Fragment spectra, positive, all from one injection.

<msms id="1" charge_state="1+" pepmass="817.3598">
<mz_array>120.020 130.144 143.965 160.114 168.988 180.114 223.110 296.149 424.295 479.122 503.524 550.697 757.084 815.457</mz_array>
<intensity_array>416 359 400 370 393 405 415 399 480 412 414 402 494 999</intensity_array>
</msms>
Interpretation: Unassigned. RT = 8.9 min

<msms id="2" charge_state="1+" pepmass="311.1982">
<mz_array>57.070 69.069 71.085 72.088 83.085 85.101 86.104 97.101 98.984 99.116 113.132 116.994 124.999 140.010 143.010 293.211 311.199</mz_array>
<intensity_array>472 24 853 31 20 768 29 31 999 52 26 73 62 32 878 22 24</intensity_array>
<ion>"C4H9+" "" "C5H11+" "" "" "C6H13+" "" "" "H4O4P+" "C7H15+" "" "" "C2H6O4P+" "" "C2H8O5P+" "" "C14H32O5P+ precursor"</ion>
</msms>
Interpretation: Likely formula C14H31O5P ([M+H]+, ion C14H32O5P+). Likely class: Organic phosphoric acids and derivatives. RT = 8.9 min

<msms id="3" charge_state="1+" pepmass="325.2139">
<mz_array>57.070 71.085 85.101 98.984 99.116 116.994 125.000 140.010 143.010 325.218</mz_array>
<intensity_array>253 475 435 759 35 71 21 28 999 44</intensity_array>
<ion>"C4H9+" "C5H11+" "C6H13+" "H4O4P+" "" "" "" "" "C2H8O5P+" ""</ion>
</msms>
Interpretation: Likely formula C15H33O5P ([M+H]+, ion C15H34O5P+). Likely class: Organic phosphoric acids and derivatives. RT = 8.9 min.
Candidates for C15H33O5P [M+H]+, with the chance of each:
  2-hydroxyethyl tridecyl hydrogen phosphate, CCCCCCCCCCCCCOP(=O)(O)OCCO, p=19%
  2-tridecoxyethyl dihydrogen phosphate, CCCCCCCCCCCCCOCCOP(=O)(O)O, p=6%
  not listed, p=75%

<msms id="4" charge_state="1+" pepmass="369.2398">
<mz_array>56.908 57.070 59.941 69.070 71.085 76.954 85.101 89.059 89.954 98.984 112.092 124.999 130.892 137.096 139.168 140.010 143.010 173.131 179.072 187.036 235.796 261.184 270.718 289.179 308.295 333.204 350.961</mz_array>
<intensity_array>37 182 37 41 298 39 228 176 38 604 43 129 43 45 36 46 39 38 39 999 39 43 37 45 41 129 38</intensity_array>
<ion>"" "C4H9+" "" "C5H9+" "C5H11+" "" "C6H13+" "C4H9O2+" "" "H4O4P+" "" "C2H6O4P+" "" "C9H13O+" "" "" "" "" "" "C4H12O6P+" "" "C17H25O2+" "" "" "" "" ""</ion>
</msms>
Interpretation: Likely formula C17H37O6P ([M+H]+, ion C17H38O6P+). RT = 9.0 min.
Candidates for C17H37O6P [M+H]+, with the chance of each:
  2-(2-tridecoxyethoxy)ethyl dihydrogen phosphate, CCCCCCCCCCCCCOCCOCCOP(=O)(O)O, p=23%
  2-[2-(11-methyldodecoxy)ethoxy]ethyl dihydrogen phosphate, CC(C)CCCCCCCCCCOCCOCCOP(=O)(O)O, p=13%
  not listed, p=64%

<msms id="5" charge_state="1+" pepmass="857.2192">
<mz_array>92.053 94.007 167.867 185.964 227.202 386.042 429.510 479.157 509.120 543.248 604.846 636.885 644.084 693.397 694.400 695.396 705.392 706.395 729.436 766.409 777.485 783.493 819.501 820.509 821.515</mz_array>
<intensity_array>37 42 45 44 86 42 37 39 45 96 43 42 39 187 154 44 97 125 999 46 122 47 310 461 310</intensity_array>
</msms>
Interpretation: Unknown. RT = 9.0 min

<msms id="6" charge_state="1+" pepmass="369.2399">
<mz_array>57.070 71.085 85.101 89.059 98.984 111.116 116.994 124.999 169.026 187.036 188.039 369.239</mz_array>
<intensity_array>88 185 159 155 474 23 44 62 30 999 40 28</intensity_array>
<ion>"C4H9+" "C5H11+" "C6H13+" "C4H9O2+" "H4O4P+" "" "" "C2H6O4P+" "" "C4H12O6P+" "" "C17H38O6P+ precursor"</ion>
</msms>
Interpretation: Likely formula C17H37O6P ([M+H]+, ion C17H38O6P+). Likely class: Organic phosphoric acids and derivatives. RT = 9.0 min.
Candidates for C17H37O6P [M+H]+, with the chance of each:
  2-(2-tridecoxyethoxy)ethyl dihydrogen phosphate, CCCCCCCCCCCCCOCCOCCOP(=O)(O)O, p=23%
  2-[2-(11-methyldodecoxy)ethoxy]ethyl dihydrogen phosphate, CC(C)CCCCCCCCCCOCCOCCOP(=O)(O)O, p=13%
  not listed, p=64%

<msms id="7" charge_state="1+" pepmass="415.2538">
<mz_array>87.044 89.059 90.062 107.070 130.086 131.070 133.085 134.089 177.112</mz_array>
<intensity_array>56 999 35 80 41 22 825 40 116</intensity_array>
<ion>"C4H7O2+" "C4H9O2+" "" "C4H11O3+" "" "C6H11O3+" "" "" ""</ion>
</msms>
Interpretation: Formula C18H38O10, ion [M+H]+. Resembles Nonaethylene glycol (OCCOCCOCCOCCOCCOCCOCCOCCOCCO) but not peak for peak; possibly an isomer. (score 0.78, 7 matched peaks). RT = 9.0 min

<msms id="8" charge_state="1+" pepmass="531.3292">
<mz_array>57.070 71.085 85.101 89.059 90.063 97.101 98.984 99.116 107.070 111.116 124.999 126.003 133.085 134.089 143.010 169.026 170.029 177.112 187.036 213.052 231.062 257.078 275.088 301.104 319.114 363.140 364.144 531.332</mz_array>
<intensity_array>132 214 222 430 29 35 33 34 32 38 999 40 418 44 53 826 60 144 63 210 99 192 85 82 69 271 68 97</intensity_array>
<ion>"C4H9+" "C5H11+" "C6H13+" "C4H9O2+" "" "" "" "" "" "" "C2H6O4P+" "" "" "" "C2H8O5P+" "C4H10O5P+" "" "" "C4H12O6P+" "C6H14O6P+" "C6H16O7P+" "C8H18O7P+" "C8H20O8P+" "C10H22O8P+" "C10H24O9P+" "C12H28O10P+" "" "C24H52O10P+ precursor"</ion>
</msms>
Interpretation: Likely formula C24H51O10P ([M+H]+, ion C24H52O10P+). RT = 9.1 min.
Candidates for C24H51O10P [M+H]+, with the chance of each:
  CCCCCCCCCCCCOCCOCCOCCOCCOCCOCCOP(=O)(O)O (in silico), p=21%
  not listed, p=79%

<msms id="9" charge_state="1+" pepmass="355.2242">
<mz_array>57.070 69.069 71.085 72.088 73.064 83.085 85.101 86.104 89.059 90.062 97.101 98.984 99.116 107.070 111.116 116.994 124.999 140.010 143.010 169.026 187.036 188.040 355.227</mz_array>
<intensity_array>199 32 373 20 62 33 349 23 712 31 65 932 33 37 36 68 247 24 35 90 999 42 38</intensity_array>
<ion>"C4H9+" "" "C5H11+" "" "C4H9O+" "" "C6H13+" "" "C4H9O2+" "" "C7H13+" "H4O4P+" "" "" "" "" "C2H6O4P+" "" "" "C4H10O5P+" "C4H12O6P+" "" "C16H36O6P+ precursor"</ion>
</msms>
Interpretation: Likely formula C16H35O6P ([M+H]+, ion C16H36O6P+). Likely class: Organic phosphoric acids and derivatives. RT = 9.1 min.
Candidates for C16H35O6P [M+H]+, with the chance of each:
  2-(2-dodecoxyethoxy)ethyl dihydrogen phosphate, CCCCCCCCCCCCOCCOCCOP(=O)(O)O, p=46%
  not listed, p=54%

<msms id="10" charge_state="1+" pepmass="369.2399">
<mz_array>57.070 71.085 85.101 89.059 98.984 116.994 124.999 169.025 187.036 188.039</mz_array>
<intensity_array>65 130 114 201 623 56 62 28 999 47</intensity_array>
<ion>"C4H9+" "C5H11+" "C6H13+" "C4H9O2+" "H4O4P+" "" "C2H6O4P+" "" "C4H12O6P+" ""</ion>
</msms>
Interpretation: Likely formula C17H37O6P ([M+H]+, ion C17H38O6P+). RT = 9.2 min.
Candidates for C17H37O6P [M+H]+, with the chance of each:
  2-(2-tridecoxyethoxy)ethyl dihydrogen phosphate, CCCCCCCCCCCCCOCCOCCOP(=O)(O)O, p=23%
  2-[2-(11-methyldodecoxy)ethoxy]ethyl dihydrogen phosphate, CC(C)CCCCCCCCCCOCCOCCOP(=O)(O)O, p=13%
  not listed, p=64%

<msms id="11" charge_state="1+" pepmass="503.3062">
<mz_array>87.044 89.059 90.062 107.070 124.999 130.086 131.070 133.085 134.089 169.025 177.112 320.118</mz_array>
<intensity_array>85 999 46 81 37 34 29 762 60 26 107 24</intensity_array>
<ion>"C4H7O2+" "C4H9O2+ from *CCOCCO" "" "C4H11O3+ from *OCCOCCO" "" "" "C6H11O3+" "" "" "" "" ""</ion>
</msms>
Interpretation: [M+H]+ of undecaethylene glycol (C22H46O12); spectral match. OCCOCCOCCOCCOCCOCCOCCOCCOCCOCCOCCO. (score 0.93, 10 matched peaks). RT = 9.2 min

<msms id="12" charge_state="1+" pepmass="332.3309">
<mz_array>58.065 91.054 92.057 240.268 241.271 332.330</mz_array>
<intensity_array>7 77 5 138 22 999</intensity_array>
<ion>"C3H8N+" "C7H7+" "" "C16H34N+" "" "C23H42N+ precursor"</ion>
</msms>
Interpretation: [M]+ of C23H42N: Benzyl-dimethyl-tetradecylammonium, CCCCCCCCCCCCCC[N+](C)(C)Cc1ccccc1, or an isomer much like it. RT = 9.3 min.
Candidates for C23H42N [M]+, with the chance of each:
  Benzyl-dimethyl-tetradecylammonium, CCCCCCCCCCCCCC[N+](C)(C)Cc1ccccc1, p=96%
  not listed, p=4%

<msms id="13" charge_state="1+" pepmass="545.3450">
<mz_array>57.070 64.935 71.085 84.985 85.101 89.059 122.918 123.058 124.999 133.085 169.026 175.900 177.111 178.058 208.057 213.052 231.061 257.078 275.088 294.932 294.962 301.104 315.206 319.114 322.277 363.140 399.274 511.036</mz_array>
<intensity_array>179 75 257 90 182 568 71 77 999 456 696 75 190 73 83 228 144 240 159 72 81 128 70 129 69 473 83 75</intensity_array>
<ion>"C4H9+" "" "C5H11+" "" "C6H13+" "C4H9O2+" "" "" "C2H6O4P+" "" "C4H10O5P+" "" "" "" "" "C6H14O6P+" "C6H16O7P+" "C8H18O7P+" "C8H20O8P+" "" "" "C10H22O8P+" "" "C10H24O9P+" "" "C12H28O10P+" "" ""</ion>
</msms>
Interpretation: Likely formula C25H53O10P ([M+H]+, ion C25H54O10P+). RT = 9.3 min.
Candidates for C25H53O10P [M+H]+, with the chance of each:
  CCCCCCCCCCCCCOCCOCCOCCOCCOCCOCCOP(=O)(O)O, p=18%
  CC(C)CCCCCCCCCCOCCOCCOCCOCCOCCOCCOP(=O)(O)O, p=8%
  not listed, p=74%

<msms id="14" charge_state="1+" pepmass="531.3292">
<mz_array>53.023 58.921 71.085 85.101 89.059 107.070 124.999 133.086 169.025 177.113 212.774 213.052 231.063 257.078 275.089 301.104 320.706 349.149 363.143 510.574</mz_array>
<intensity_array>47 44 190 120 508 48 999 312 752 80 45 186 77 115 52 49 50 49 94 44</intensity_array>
<ion>"" "" "C5H11+" "C6H13+" "C4H9O2+" "C4H11O3+" "C2H6O4P+" "" "C4H10O5P+" "" "" "C6H14O6P+" "C6H16O7P+" "C8H18O7P+" "C8H20O8P+" "C10H22O8P+" "" "" "" ""</ion>
</msms>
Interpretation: Likely formula C24H51O10P ([M+H]+, ion C24H52O10P+). RT = 9.5 min.
Candidates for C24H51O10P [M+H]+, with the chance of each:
  CCCCCCCCCCCCOCCOCCOCCOCCOCCOCCOP(=O)(O)O (in silico), p=21%
  not listed, p=79%

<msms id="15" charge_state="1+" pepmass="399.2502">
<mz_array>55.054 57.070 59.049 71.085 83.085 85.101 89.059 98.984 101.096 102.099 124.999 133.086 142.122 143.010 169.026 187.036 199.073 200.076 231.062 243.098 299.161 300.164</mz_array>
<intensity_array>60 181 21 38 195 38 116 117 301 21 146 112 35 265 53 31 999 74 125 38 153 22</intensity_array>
<ion>"" "C4H9+" "C3H7O+" "" "C6H11+" "" "" "H4O4P+" "C6H13O+" "" "C2H6O4P+" "" "" "C2H8O5P+" "" "" "C6H16O5P+" "" "" "C8H20O6P+" "C12H28O6P+" ""</ion>
</msms>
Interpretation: C18H39O7P, [M+H]+: Tri(butoxyethyl)phosphate or an isomer (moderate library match). CCCCOCCOP(=O)(OCCOCCCC)OCCOCCCC. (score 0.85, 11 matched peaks). RT = 9.6 min

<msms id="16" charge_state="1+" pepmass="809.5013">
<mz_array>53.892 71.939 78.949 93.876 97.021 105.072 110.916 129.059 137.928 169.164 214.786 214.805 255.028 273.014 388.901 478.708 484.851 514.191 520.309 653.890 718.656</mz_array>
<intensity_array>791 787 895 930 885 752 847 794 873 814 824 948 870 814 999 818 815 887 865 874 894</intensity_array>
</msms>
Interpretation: Unknown. RT = 9.9 min

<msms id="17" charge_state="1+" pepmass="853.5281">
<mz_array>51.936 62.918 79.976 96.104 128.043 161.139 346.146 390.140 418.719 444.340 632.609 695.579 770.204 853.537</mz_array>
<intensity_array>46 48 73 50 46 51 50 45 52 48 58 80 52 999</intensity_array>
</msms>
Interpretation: Unassigned. RT = 9.9 min

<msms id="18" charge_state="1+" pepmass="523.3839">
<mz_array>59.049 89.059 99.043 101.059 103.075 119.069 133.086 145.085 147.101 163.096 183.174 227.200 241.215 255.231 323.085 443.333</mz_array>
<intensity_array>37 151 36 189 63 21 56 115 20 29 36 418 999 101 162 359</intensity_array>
<ion>"" "C4H9O2+" "" "C5H9O2+" "C5H11O2+" "" "" "C7H13O3+" "" "" "" "C14H27O2+" "C15H29O2+" "C16H31O2+" "" ""</ion>
</msms>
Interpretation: Likely formula C27H54O9 ([M+H]+, ion C27H55O9+). RT = 10.0 min.
Candidates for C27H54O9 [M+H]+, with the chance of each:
  CCCCCCCCCCCC(=O)OCCOCCOCCOCCOCCOCCOCCOC, p=27%
  not listed, p=73%

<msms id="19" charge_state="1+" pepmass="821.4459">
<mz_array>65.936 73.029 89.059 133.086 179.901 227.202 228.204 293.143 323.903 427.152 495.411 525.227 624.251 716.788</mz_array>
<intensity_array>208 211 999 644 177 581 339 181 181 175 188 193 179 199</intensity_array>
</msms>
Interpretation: No annotation. RT = 10.0 min

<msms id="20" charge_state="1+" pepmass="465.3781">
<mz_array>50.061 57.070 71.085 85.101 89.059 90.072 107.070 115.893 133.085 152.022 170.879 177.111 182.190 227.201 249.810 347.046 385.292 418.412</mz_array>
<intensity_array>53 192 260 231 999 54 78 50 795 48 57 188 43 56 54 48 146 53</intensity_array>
<ion>"" "C4H9+" "C5H11+" "C6H13+" "" "" "C4H11O3+" "" "" "" "" "" "" "C14H27O2+" "" "" "" ""</ion>
</msms>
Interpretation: Likely formula C25H52O7 ([M+H]+, ion C25H53O7+). RT = 10.1 min.
Candidates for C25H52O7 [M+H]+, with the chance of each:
  CCCCCCCCCCCCCOCCOCCOCCOCCOCCOCCO, p=30%
  CC(C)CCCCCCCCCCOCCOCCOCCOCCOCCOCCO, p=12%
  not listed, p=58%

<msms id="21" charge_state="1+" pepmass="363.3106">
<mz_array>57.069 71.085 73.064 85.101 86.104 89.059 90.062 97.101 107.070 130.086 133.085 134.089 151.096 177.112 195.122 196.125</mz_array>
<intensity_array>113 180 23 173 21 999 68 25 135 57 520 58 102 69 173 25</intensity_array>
<ion>"C4H9+" "C5H11+" "C4H9O+" "C6H13+" "" "" "" "C7H13+" "C4H11O3+" "" "" "" "C6H15O4+" "" "C8H19O5+" ""</ion>
</msms>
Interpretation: Formula C20H42O5, ion [M+H]+. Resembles 3,6,9,12-Tetraoxatetracosan-1-ol (CCCCCCCCCCCCOCCOCCOCCOCCO) but not peak for peak; possibly an isomer. The spectrum does not place double bonds or branches. RT = 10.2 min

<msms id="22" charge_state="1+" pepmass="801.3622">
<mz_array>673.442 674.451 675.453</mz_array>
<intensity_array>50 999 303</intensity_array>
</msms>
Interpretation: No annotation. RT = 10.2 min

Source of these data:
Source given for the study: environmental samples
Mass spectrometer: LTQ Orbitrap Elite
Material: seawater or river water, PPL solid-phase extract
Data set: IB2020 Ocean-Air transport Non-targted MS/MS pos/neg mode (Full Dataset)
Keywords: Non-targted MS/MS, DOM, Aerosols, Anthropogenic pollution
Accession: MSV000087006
